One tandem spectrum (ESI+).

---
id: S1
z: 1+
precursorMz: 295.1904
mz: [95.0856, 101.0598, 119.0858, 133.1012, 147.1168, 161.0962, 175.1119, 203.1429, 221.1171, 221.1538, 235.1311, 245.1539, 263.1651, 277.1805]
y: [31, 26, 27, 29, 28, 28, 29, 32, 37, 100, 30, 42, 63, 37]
ann: ["C7H11+", "C5H9O2+", "C9H11+", "C10H13+", "C11H15+", "C11H13O+", "C12H15O+", "C14H19O+", "C13H17O3+", "C14H21O2+", null, "C16H21O2+", "C16H23O3+", "C17H25O3+"]
C17H27O4+; most likely C17H26O4 as [M+H]+. No structure assigned. Retention 9.7 min.

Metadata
Source given for the study: Ocean Environmental Samples
MS platform: Q Exactive
Method: Q Exactive
Title: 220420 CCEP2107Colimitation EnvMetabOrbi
Tags: Ocean
MassIVE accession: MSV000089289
